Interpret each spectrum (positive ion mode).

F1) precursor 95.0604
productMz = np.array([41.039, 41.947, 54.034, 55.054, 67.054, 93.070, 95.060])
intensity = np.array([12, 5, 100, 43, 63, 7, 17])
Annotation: Composition C5H7N2+; not identified further. Estimated probability 0.99. Retention time: 0.9 min. Energy setting: 35.
Fragment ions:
  41.039 C3H5+
  54.034 C3H4N+
  55.054 C4H7+
  95.060 precursor

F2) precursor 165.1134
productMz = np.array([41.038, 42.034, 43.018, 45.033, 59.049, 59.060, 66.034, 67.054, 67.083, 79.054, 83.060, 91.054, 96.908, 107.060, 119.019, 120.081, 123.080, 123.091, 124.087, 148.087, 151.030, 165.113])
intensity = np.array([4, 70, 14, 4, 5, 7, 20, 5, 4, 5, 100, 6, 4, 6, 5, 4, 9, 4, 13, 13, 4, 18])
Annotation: Composition C8H13N4+; not identified further. Estimated probability 0.94. Retention time: 0.9 min. Energy setting: 35.
Fragment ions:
  42.034 C2H4N+
  59.060 C2H7N2+
  66.034 C4H4N+
  67.054 C5H7+
  79.054 C6H7+
  83.060 C4H7N2+
  107.060 C6H7N2+
  124.087 C6H10N3+
  148.087 C8H10N3+
  165.113 precursor

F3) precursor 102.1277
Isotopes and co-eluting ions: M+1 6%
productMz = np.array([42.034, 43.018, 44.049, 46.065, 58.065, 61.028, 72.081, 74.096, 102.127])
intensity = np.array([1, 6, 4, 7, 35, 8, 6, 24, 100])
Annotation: Composition C6H16N+; not identified further. Estimated probability 1.00. Retention time: 0.9 min. Energy setting: 35.
Fragment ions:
  44.049 C2H6N+
  46.065 C2H8N+
  58.065 C3H8N+
  72.081 C4H10N+
  74.096 C4H12N+
  102.127 precursor

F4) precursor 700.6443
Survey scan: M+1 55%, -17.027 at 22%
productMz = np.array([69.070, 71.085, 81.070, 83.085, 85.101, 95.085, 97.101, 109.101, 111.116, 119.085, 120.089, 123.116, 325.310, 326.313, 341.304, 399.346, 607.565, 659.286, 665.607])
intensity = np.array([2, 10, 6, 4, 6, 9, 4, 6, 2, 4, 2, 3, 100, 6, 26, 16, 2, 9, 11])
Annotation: C42H86NO6+; most likely C42H82O6 as [M+NH4]+. No structure assigned. Estimated probability 0.97. Retention time: 1.0 min. Energy setting: 35.
Fragment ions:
  71.085 C5H11+
  81.070 C6H9+
  85.101 C6H13+
  95.085 C7H11+
  97.101 C7H13+
  109.101 C8H13+
  119.085 C9H11+
  325.310 C21H41O2+
  341.304 C21H41O3+
  399.346 C24H47O4+
  665.607 C42H81O5+

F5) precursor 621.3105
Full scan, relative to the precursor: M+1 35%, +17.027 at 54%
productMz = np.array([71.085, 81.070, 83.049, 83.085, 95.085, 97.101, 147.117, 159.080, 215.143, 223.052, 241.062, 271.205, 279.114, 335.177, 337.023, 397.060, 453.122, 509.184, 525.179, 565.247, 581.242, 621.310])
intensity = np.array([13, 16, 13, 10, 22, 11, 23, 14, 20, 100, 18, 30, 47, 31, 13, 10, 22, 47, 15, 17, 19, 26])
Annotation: C33H51O7P2+; most likely C33H50O7P2 as [M+H]+. No structure assigned. Estimated probability 0.90. Retention time: 1.0 min. Energy setting: 35.
Candidates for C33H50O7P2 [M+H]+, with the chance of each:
  CC(C)(C)c1ccc(OP2OCC3(CO2)COP(=O)(Oc2ccc(C(C)(C)C)cc2C(C)(C)C)OC3)c(C(C)(C)C)c1 10%
  other 90%
Fragment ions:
  71.085 C5H11+
  81.070 C6H9+
  83.049 C5H7O+
  83.085 C6H11+
  95.085 C7H11+
  97.101 C7H13+
  147.117 C11H15+
  159.080 C11H11O+
  215.143 C15H19O+
  223.052 C11H12O3P+
  241.062 C11H14O4P+
  271.205 C19H27O+
  279.114 C15H20O3P+
  335.177 C19H28O3P+
  397.060 C17H19O7P2+
  453.122 C21H27O7P2+
  509.184 C25H35O7P2+
  565.247 C29H43O7P2+
  621.310 precursor

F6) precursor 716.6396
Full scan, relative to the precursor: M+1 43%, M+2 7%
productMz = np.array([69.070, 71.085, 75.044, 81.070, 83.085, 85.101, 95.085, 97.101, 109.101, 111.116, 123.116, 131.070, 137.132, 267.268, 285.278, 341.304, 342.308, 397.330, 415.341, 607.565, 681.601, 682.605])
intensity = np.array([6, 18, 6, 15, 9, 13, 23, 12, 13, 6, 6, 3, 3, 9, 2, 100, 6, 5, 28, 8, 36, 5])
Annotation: Composition C42H86NO7+; not identified further. Likely class: Glycerolipids. Estimated probability 0.99. Retention time: 1.0 min. Energy setting: 35.
Fragment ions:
  69.070 C5H9+
  71.085 C5H11+
  75.044 C3H7O2+
  81.070 C6H9+
  83.085 C6H11+
  85.101 C6H13+
  95.085 C7H11+
  97.101 C7H13+
  109.101 C8H13+
  111.116 C8H15+
  123.116 C9H15+
  267.268 C18H35O+
  341.304 C21H41O3+
  415.341 C24H47O5+
  607.565 C39H75O4+
  681.601 C42H81O6+

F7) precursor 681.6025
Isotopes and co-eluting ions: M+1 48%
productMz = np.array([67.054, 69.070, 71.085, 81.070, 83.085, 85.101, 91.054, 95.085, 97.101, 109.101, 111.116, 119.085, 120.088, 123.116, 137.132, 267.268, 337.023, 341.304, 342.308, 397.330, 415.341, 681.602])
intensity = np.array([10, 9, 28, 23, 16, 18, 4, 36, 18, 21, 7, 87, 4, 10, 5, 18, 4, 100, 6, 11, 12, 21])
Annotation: Composition C42H81O6+; not identified further. Estimated probability 0.96. Co-elutes with F6, which gives this ion as a fragment: possibly formed in the source. Retention time: 1.0 min. Energy setting: 35.
Fragment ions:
  67.054 C5H7+
  69.070 C5H9+
  71.085 C5H11+
  81.070 C6H9+
  83.085 C6H11+
  85.101 C6H13+
  91.054 C7H7+
  95.085 C7H11+
  97.101 C7H13+
  109.101 C8H13+
  111.116 C8H15+
  119.085 C9H11+
  123.116 C9H15+
  137.132 C10H17+
  267.268 C18H35O+
  341.304 C21H41O3+
  397.330 C24H45O4+
  415.341 C24H47O5+
  681.602 precursor

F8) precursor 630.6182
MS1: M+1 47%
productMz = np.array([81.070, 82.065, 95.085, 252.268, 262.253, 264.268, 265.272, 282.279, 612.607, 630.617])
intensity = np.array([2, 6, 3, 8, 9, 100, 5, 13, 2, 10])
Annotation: [M+H-H2O]+ of Cer 18:1;O2/24:1, C42H81NO3 (rule-based lipid annotation). Retention time: 1.1 min. Energy setting: 35.
Fragment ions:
  82.065 C5H8N+
  252.268 C17H34N+
  262.253 C18H32N+
  264.268 C18H34N+
  282.279 C18H36NO+
  630.617 precursor

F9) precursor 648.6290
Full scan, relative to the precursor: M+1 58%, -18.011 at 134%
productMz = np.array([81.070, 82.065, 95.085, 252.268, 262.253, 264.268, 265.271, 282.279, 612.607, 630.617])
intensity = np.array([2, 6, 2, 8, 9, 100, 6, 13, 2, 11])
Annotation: Lipid: Cer 18:1;O2/24:1 (C42H81NO3, [M+H]+). Double-bond positions are not determined. Retention time: 1.1 min. Energy setting: 35.
Fragment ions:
  82.065 C5H8N+
  252.268 C17H34N+
  262.253 C18H32N+
  264.268 C18H34N+
  282.279 C18H36NO+
  630.617 C42H80NO2+

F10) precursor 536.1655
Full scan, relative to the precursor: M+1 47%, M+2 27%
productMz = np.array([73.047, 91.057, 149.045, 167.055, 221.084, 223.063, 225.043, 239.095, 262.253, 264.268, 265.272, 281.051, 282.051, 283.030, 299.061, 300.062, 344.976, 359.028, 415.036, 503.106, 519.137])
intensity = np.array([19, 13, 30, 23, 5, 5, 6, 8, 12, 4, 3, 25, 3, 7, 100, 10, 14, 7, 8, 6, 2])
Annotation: No annotation. Retention time: 1.1 min. Energy setting: 35.

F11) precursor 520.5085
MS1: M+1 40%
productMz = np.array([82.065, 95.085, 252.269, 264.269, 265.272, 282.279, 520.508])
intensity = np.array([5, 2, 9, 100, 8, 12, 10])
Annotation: Level 3: Cer 18:1;O2/16:0 | C34H67NO3 | [M+H-H2O]+. Retention time: 1.1 min. Energy setting: 35.
Fragment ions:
  82.065 C5H8N+
  252.269 C17H34N+
  264.269 C18H34N+
  282.279 C18H36NO+
  520.508 precursor

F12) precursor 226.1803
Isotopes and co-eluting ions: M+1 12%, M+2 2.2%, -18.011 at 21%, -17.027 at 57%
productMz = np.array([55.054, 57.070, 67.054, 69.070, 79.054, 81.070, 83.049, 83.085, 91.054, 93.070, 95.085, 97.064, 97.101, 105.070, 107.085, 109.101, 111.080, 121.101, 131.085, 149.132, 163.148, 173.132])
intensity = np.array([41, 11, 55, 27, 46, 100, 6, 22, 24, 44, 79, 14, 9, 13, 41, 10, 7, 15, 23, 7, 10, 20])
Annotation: Composition C13H24NO2+; not identified further. Estimated probability 1.00. Retention time: 1.1 min. Energy setting: 35.
Fragment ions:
  55.054 C4H7+
  57.070 C4H9+
  67.054 C5H7+
  69.070 C5H9+
  79.054 C6H7+
  81.070 C6H9+
  83.049 C5H7O+
  83.085 C6H11+
  91.054 C7H7+
  93.070 C7H9+
  95.085 C7H11+
  97.064 C6H9O+
  97.101 C7H13+
  105.070 C8H9+
  107.085 C8H11+
  109.101 C8H13+
  111.080 C7H11O+
  121.101 C9H13+
  131.085 C10H11+
  149.132 C11H17+
  163.148 C12H19+
  173.132 C13H17+

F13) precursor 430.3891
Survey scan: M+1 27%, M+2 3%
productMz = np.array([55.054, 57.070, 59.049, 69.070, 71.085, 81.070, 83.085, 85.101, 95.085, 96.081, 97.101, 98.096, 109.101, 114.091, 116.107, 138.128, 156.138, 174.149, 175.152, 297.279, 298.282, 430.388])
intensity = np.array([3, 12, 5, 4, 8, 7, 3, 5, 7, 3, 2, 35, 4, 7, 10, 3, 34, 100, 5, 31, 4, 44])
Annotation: Composition C25H52NO4+; not identified further. Likely class: Fatty Acyls. Estimated probability 0.99. Retention time: 1.1 min. Energy setting: 35.
Fragment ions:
  57.070 C4H9+
  59.049 C3H7O+
  69.070 C5H9+
  71.085 C5H11+
  81.070 C6H9+
  85.101 C6H13+
  95.085 C7H11+
  98.096 C6H12N+
  114.091 C6H12NO+
  116.107 C6H14NO+
  156.138 C9H18NO+
  174.149 C9H20NO2+
  297.279 C19H37O2+
  430.388 precursor

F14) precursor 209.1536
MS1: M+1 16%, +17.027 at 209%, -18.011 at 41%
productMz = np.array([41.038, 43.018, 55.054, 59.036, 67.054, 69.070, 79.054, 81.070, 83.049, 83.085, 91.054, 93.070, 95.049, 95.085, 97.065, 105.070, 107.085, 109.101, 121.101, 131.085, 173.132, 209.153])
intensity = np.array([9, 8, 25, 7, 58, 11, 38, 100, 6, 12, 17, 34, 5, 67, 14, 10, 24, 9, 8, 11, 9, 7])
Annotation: Composition C13H21O2+; not identified further. Estimated probability 1.00. Retention time: 1.1 min. Energy setting: 35.
Fragment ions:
  41.038 C3H5+
  43.018 C2H3O+
  55.054 C4H7+
  67.054 C5H7+
  69.070 C5H9+
  79.054 C6H7+
  81.070 C6H9+
  83.049 C5H7O+
  83.085 C6H11+
  91.054 C7H7+
  93.070 C7H9+
  95.049 C6H7O+
  95.085 C7H11+
  97.065 C6H9O+
  105.070 C8H9+
  107.085 C8H11+
  109.101 C8H13+
  121.101 C9H13+
  131.085 C10H11+
  173.132 C13H17+
  209.153 precursor

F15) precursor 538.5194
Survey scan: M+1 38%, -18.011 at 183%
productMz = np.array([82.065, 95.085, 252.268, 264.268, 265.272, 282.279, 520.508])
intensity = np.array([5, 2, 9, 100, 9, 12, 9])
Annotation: Cer 18:1;O2/16:0, C34H67NO3, [M+H]+; ceramide by its class-specific fragments. Double-bond positions are not determined. Retention time: 1.1 min. Energy setting: 35.
Fragment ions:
  82.065 C5H8N+
  252.268 C17H34N+
  264.268 C18H34N+
  282.279 C18H36NO+
  520.508 C34H66NO2+

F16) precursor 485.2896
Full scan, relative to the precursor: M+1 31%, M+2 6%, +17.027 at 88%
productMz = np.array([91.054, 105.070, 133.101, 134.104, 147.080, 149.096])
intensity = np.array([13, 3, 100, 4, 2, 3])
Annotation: [M+H]+ of C29H40O6; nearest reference CCCc1ccc(C2OC(C(O)CO)C3OC(c4ccc(CCC)cc4)OC(CCC)C3O2)cc1, or a close isomer. Retention time: 1.1 min. Energy setting: 35.
Fragment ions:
  91.054 C7H7+
  105.070 C8H9+
  133.101 C10H13+
  147.080 C10H11O+
  149.096 C10H13O+

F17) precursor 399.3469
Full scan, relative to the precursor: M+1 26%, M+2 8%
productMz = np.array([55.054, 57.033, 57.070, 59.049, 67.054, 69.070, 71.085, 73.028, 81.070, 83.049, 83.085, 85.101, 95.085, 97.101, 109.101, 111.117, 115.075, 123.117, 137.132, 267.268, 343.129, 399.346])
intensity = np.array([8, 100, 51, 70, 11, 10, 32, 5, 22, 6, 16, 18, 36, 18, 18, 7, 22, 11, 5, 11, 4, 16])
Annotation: Composition C24H47O4+; not identified further. Estimated probability 0.97. Retention time: 1.1 min. Energy setting: 35.
Fragment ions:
  55.054 C4H7+
  57.033 C3H5O+
  57.070 C4H9+
  59.049 C3H7O+
  67.054 C5H7+
  69.070 C5H9+
  71.085 C5H11+
  73.028 C3H5O2+
  81.070 C6H9+
  83.049 C5H7O+
  83.085 C6H11+
  85.101 C6H13+
  95.085 C7H11+
  97.101 C7H13+
  109.101 C8H13+
  111.117 C8H15+
  115.075 C6H11O2+
  123.117 C9H15+
  137.132 C10H17+
  267.268 C18H35O+
  399.346 precursor

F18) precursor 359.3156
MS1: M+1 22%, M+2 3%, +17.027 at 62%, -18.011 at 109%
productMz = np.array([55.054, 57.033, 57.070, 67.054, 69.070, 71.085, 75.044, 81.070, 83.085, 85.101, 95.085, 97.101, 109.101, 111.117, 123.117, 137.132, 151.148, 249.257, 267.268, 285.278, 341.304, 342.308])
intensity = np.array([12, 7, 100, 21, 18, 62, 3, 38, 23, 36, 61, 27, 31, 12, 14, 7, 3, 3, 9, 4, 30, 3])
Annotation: MG 18:0, C21H42O4, [M+H]+ (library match). Retention time: 1.1 min. Energy setting: 35.
Fragment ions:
  55.054 C4H7+
  57.033 C3H5O+
  57.070 C4H9+
  67.054 C5H7+
  69.070 C5H9+
  71.085 C5H11+
  75.044 C3H7O2+
  81.070 C6H9+
  83.085 C6H11+
  85.101 C6H13+
  95.085 C7H11+
  97.101 C7H13+
  109.101 C8H13+
  111.117 C8H15+
  123.117 C9H15+
  137.132 C10H17+
  151.148 C11H19+
  285.278 C18H37O2+
  341.304 C21H41O3+

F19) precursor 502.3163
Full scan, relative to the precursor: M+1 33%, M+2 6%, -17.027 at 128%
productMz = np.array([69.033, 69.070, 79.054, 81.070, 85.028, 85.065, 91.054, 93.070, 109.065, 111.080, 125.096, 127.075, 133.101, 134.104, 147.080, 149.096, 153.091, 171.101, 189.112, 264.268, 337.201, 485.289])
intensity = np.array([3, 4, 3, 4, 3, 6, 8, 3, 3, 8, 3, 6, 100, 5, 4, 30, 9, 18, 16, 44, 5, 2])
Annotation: Composition C29H44NO6+; not identified further. Estimated probability 1.00. Retention time: 1.1 min. Energy setting: 35.
Fragment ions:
  85.065 C5H9O+
  91.054 C7H7+
  111.080 C7H11O+
  127.075 C7H11O2+
  133.101 C10H13+
  147.080 C10H11O+
  149.096 C10H13O+
  153.091 C9H13O2+
  171.101 C9H15O3+
  189.112 C9H17O4+
  264.268 C18H34N+
  337.201 C19H29O5+

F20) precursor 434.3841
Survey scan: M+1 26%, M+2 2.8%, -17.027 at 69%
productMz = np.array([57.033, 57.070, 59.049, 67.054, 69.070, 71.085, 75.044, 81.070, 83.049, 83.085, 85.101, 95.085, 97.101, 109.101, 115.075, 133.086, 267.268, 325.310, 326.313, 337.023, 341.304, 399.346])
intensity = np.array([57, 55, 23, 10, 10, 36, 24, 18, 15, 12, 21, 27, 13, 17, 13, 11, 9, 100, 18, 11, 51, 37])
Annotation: C24H52NO5+; most likely C24H48O5 as [M+NH4]+. No structure assigned. Estimated probability 0.99. Retention time: 1.1 min. Energy setting: 35.
Candidates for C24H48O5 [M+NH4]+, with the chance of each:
  3-(2,3-dihydroxypropoxy)propyl octadecanoate, CCCCCCCCCCCCCCCCCC(=O)OCCCOCC(O)CO 8%
  CCCCCCCCCCCCCCCCCC(=O)OCC(O)COCC(C)O (in silico) 7%
  2-(2,3-dihydroxypropoxy)propyl octadecanoate, CCCCCCCCCCCCCCCCCC(=O)OCC(C)OCC(O)CO 3%
  other 82%
Fragment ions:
  57.033 C3H5O+
  57.070 C4H9+
  59.049 C3H7O+
  67.054 C5H7+
  69.070 C5H9+
  71.085 C5H11+
  75.044 C3H7O2+
  81.070 C6H9+
  83.049 C5H7O+
  83.085 C6H11+
  85.101 C6H13+
  95.085 C7H11+
  97.101 C7H13+
  109.101 C8H13+
  115.075 C6H11O2+
  325.310 C21H41O2+
  341.304 C21H41O3+
  399.346 C24H47O4+

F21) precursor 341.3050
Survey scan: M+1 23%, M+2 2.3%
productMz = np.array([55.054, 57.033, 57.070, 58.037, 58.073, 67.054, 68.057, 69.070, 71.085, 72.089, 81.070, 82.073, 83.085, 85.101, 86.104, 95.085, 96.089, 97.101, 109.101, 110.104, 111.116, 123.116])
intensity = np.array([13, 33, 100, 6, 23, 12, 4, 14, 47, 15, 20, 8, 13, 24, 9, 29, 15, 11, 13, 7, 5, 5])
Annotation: Composition C21H41O3+; not identified further. Likely class: Glycerolipids. May be an in-source fragment. Estimated probability 1.00. Retention time: 1.1 min. Energy setting: 35.
Fragment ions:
  55.054 C4H7+
  57.033 C3H5O+
  57.070 C4H9+
  67.054 C5H7+
  69.070 C5H9+
  71.085 C5H11+
  81.070 C6H9+
  83.085 C6H11+
  85.101 C6H13+
  95.085 C7H11+
  97.101 C7H13+
  109.101 C8H13+
  111.116 C8H15+
  123.116 C9H15+

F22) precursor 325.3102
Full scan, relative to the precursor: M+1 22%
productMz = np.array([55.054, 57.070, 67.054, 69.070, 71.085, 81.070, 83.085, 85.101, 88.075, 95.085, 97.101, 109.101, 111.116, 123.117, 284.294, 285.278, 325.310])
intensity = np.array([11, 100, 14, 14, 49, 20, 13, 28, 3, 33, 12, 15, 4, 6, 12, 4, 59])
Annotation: Composition C21H41O2+; not identified further. Estimated probability 1.00. Retention time: 1.1 min. Energy setting: 35.
Fragment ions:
  55.054 C4H7+
  57.070 C4H9+
  67.054 C5H7+
  69.070 C5H9+
  71.085 C5H11+
  81.070 C6H9+
  83.085 C6H11+
  85.101 C6H13+
  95.085 C7H11+
  97.101 C7H13+
  109.101 C8H13+
  123.117 C9H15+
  285.278 C18H37O2+
  325.310 precursor

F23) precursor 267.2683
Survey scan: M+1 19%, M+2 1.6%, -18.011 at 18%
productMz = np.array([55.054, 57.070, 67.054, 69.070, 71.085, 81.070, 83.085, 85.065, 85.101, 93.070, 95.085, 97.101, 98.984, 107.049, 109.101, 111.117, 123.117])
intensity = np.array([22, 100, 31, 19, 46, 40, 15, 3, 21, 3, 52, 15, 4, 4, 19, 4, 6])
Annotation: Composition C18H35O+; not identified further. Likely class: Fatty Acyls. Estimated probability 1.00. Retention time: 1.1 min. Energy setting: 35.
Fragment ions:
  55.054 C4H7+
  57.070 C4H9+
  67.054 C5H7+
  69.070 C5H9+
  71.085 C5H11+
  81.070 C6H9+
  83.085 C6H11+
  85.101 C6H13+
  95.085 C7H11+
  97.101 C7H13+
  109.101 C8H13+
  123.117 C9H15+

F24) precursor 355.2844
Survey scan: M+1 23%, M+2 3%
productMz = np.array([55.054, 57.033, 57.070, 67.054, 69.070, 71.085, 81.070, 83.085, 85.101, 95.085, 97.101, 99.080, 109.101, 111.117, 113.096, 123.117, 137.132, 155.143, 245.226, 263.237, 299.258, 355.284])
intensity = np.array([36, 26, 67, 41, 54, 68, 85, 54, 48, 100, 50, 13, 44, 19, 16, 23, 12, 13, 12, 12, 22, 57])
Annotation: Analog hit: MG 18:1 | [M+H-H2O]+ | delta +15.9949 | +O. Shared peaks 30, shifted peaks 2. Ion formula C21H39O4+. Likely change: an extra oxygen (hydroxylated or oxidized form). The scaffold is a hypothesis. Retention time: 1.1 min. Energy setting: 35.
Fragment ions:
  55.054 C4H7+
  57.033 C3H5O+
  57.070 C4H9+
  67.054 C5H7+
  69.070 C5H9+
  71.085 C5H11+
  81.070 C6H9+
  83.085 C6H11+
  85.101 C6H13+
  95.085 C7H11+
  97.101 C7H13+
  99.080 C6H11O+
  109.101 C8H13+
  111.117 C8H15+
  113.096 C7H13O+
  123.117 C9H15+
  137.132 C10H17+
  263.237 C18H31O+
  355.284 precursor

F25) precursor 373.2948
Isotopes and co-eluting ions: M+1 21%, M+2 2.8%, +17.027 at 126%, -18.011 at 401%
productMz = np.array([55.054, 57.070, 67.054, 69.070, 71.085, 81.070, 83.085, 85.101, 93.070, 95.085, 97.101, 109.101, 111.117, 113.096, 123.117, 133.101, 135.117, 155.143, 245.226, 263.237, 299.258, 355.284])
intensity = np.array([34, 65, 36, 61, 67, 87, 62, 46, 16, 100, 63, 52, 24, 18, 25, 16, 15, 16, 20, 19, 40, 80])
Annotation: Lipid MG 18:1;O (C21H40O5, [M+H]+); chains and positions are not fixed. Estimated probability 0.90. Retention time: 1.1 min. Energy setting: 35.
Fragment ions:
  55.054 C4H7+
  57.070 C4H9+
  67.054 C5H7+
  69.070 C5H9+
  71.085 C5H11+
  81.070 C6H9+
  83.085 C6H11+
  85.101 C6H13+
  93.070 C7H9+
  95.085 C7H11+
  97.101 C7H13+
  109.101 C8H13+
  111.117 C8H15+
  113.096 C7H13O+
  123.117 C9H15+
  133.101 C10H13+
  135.117 C10H15+
  155.143 C10H19O+
  245.226 C18H29+
  263.237 C18H31O+
  299.258 C18H35O3+
  355.284 C21H39O4+

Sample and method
Species: Homo sapiens
Instrument: Thermo Orbitrap Fusion Lumos Tribrid
Sample metadata: method: HILIC positive mode; material: CAR-T cells; health: leukemia, short-term responder to CD19 CAR T therapy; treatment: rapamycin (mTOR inhibitor); outcome: Short term responders
Data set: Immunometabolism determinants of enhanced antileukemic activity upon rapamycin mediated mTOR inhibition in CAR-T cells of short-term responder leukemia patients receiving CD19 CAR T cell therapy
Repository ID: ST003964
